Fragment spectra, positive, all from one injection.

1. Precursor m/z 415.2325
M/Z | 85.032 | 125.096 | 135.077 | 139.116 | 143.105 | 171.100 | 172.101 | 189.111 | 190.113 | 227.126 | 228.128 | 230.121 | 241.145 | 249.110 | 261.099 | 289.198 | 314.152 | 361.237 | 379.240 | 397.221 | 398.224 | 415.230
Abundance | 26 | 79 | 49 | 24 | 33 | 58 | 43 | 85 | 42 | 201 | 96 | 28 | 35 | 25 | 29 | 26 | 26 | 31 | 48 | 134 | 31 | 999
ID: The ion is C21H35O8+. May be an in-source fragment. Estimated probability 0.95. Retention 4.3 min.
Fragment ions: 125.096 C8H13O+; 143.105 C8H15O2+; 171.100 C9H15O3+; 189.111 C9H17O4+; 227.126 C12H19O4+ (C9H16O4 lost); 289.198 C15H29O5+ (C6H6O3 lost); 397.221 C21H33O7+ (H2O lost); 415.230 C21H35O8+ (precursor)

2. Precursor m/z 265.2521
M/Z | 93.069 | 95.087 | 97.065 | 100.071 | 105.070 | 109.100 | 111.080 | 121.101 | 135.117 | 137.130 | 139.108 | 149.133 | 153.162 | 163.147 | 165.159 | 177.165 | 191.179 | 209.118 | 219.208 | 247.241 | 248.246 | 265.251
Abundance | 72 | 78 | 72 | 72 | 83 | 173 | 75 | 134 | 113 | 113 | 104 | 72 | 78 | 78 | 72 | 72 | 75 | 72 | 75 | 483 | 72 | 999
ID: The ion is C18H33O+. Estimated probability 1.00. Retention 7.8 min.
Fragment ions: 93.069 C7H9+ (C11H24O lost); 95.087 C7H11+ (C11H22O lost); 97.065 C6H9O+ (C12H24 lost); 105.070 C8H9+ (C10H24O lost); 109.100 C8H13+ (C10H20O lost); 111.080 C7H11O+ (C11H22 lost); 121.101 C9H13+ (C9H20O lost); 135.117 C10H15+ (C8H18O lost); 137.130 C10H17+ (C8H16O lost); 149.133 C11H17+ (C7H16O lost); 153.162 C11H21+ (C7H12O lost); 163.147 C12H19+ (C6H14O lost); 191.179 C14H23+ (C4H10O lost); 219.208 C16H27+ (C2H6O lost); 247.241 C18H31+ (H2O lost); 265.251 C18H33O+ (precursor)

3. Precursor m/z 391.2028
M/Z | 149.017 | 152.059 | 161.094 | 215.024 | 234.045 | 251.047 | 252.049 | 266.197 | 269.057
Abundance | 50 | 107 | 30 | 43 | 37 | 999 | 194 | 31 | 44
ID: C22H32O4P+; most likely C22H31O4P as [M+H]+. No structure assigned. Likely class: Organic phosphoric acids and derivatives. Estimated probability 0.91. Retention 7.5 min.
Ranked candidates for C22H31O4P [M+H]+: Isodecyl diphenyl phosphate, CC(C)CCCCCCCOP(=O)(Oc1ccccc1)Oc1ccccc1, p=0.30; decyl diphenyl phosphate, CCCCCCCCCCOP(=O)(Oc1ccccc1)Oc1ccccc1, p=0.07; 3-ethyloctan-3-yl diphenyl phosphate, CCCCCC(CC)(CC)OP(=O)(Oc1ccccc1)Oc1ccccc1, p=0.05; 3,7-dimethyloctyl diphenyl phosphate, CC(C)CCCC(C)CCOP(=O)(Oc1ccccc1)Oc1ccccc1, p=0.03; none of these, p=0.55
Fragment ions: 251.047 C12H12O4P+ (C10H20 lost)

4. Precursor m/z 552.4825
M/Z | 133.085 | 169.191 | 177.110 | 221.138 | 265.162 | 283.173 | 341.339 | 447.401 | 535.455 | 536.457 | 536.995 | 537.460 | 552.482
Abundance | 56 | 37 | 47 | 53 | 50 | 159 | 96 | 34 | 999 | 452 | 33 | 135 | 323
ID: C30H66NO7+; most likely C30H62O7 as [M+NH4]+. No structure assigned. Likely class: Organooxygen compounds. Estimated probability 0.93. Retention 8.6 min.
Ranked candidates for C30H62O7 [M+NH4]+: CCCCCCCCCCCCCCCCCCOCCOCCOCCOCCOCCOCCO, p=0.49; none of these, p=0.51
Fragment ions: 265.162 C12H25O6+; 283.173 C12H27O7+; 535.455 C30H63O7+ (NH3 lost); 552.482 C30H66NO7+ (precursor)

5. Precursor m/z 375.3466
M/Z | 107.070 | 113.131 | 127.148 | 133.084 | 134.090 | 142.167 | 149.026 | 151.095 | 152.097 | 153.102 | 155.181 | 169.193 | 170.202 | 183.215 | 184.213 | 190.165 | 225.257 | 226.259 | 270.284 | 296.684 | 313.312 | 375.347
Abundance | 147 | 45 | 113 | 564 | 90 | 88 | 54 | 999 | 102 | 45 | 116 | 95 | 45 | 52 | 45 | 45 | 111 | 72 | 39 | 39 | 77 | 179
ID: C22H47O4+; most likely C22H46O4 as [M+H]+. No structure assigned. Likely class: Organooxygen compounds. Estimated probability 0.96. Retention 8.1 min.
Ranked candidates for C22H46O4 [M+H]+: 2-[2-(2-hexadecoxyethoxy)ethoxy]ethanol, CCCCCCCCCCCCCCCCOCCOCCOCCO, p=0.52; 2-[2-[2-(2-hexyldecoxy)ethoxy]ethoxy]ethanol, CCCCCCCCC(CCCCCC)COCCOCCOCCO, p=0.05; none of these, p=0.43
Fragment ions: 107.070 C4H11O3+; 113.131 C8H17+; 127.148 C9H19+; 151.095 C6H15O4+; 169.193 C12H25+; 225.257 C16H33+ (C6H14O4 lost); 313.312 C20H41O2+ (C2H6O2 lost); 375.347 C22H47O4+ (precursor)

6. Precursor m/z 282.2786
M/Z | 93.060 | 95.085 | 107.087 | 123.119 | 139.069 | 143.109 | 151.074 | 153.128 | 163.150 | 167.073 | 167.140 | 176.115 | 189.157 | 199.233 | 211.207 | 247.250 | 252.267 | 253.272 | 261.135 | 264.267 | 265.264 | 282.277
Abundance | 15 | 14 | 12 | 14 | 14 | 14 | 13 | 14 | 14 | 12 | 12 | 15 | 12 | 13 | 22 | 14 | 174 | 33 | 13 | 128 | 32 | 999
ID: The ion is C18H36NO+. Estimated probability 0.99. Retention 5.3 min.
Fragment ions: 95.085 C7H11+ (C11H25NO lost); 107.087 C8H11+ (C10H25NO lost); 153.128 C10H17O+ (C8H19N lost); 167.140 C11H19O+ (C7H17N lost); 211.207 C14H27O+ (C4H9N lost); 252.267 C17H34N+ (CH2O lost); 264.267 C18H34N+ (H2O lost); 282.277 C18H36NO+ (precursor)

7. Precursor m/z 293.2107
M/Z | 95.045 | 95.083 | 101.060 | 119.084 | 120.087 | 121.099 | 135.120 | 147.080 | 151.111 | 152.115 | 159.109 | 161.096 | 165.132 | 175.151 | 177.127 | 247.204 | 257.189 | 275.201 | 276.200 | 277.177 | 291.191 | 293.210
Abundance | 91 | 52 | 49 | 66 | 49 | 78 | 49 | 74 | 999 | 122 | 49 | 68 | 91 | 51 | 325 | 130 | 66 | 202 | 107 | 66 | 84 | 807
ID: The ion is C18H29O3+. Estimated probability 0.96. Retention 5.6 min.
Ranked candidates for C18H28O3 [M+H]+: Mueggelone, CCC=CCC1OC1C=CC1CCCCCCCC(=O)O1, p=0.14; 12,13(S)-EOTrE, CCC=CCC1OC1=CC=CCCCCCCCC(=O)O, p=0.09; none of these, p=0.77
Fragment ions: 95.083 C7H11+ (C11H18O3 lost); 101.060 C5H9O2+ (C13H20O lost); 119.084 C9H11+ (C9H18O3 lost); 121.099 C9H13+ (C9H16O3 lost); 147.080 C10H11O+ (C8H18O2 lost); 151.111 C10H15O+ (C8H14O2 lost); 161.096 C11H13O+ (C7H16O2 lost); 177.127 C12H17O+ (C6H12O2 lost); 247.204 C17H27O+ (CH2O2 lost); 257.189 C18H25O+ (2 H2O lost); 275.201 C18H27O2+ (H2O lost); 277.177 C17H25O3+ (CH4 lost); 293.210 C18H29O3+ (precursor)

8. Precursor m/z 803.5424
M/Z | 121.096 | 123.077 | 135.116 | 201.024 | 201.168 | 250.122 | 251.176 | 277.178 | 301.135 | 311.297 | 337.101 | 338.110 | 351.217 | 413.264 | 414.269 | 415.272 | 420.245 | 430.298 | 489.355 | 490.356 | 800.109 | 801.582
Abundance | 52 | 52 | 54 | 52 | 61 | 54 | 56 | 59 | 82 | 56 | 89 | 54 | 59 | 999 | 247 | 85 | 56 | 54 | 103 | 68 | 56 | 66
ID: The ion is C48H76NaO8+. Estimated probability 1.00. Retention 8.5 min.
Fragment ions: 123.077 C6H12NaO+; 135.116 C10H15+; 351.217 C20H31O5+

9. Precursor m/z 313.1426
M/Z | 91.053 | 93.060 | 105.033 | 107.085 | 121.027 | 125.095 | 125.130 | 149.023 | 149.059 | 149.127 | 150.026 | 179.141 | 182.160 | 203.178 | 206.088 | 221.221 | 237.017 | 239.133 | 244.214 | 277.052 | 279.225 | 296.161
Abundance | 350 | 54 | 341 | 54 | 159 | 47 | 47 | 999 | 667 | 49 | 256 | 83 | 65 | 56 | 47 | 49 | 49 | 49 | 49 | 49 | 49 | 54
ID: C19H21O4+; most likely C19H20O4 as [M+H]+. No structure assigned. Estimated probability 0.91. Retention 6.2 min.
Ranked candidates for C19H20O4 [M+H]+: Neopentyl glycol dibenzoate, CC(C)(COC(=O)c1ccccc1)COC(=O)c1ccccc1, p=0.18; Benzyl butyl phthalate, CCCCOC(=O)c1ccccc1C(=O)OCc1ccccc1, p=0.09; none of these, p=0.73
Fragment ions: 91.053 C7H7+; 105.033 C7H5O+; 107.085 C8H11+; 121.027 C7H5O2+ (C12H16O2 lost); 125.095 C8H13O+ (C11H8O3 lost); 149.023 C8H5O3+ (C11H16O lost); 149.059 C9H9O2+ (C10H12O2 lost)

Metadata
Species: Homo sapiens
Acquired on: maXis
Material: skin swab
Project: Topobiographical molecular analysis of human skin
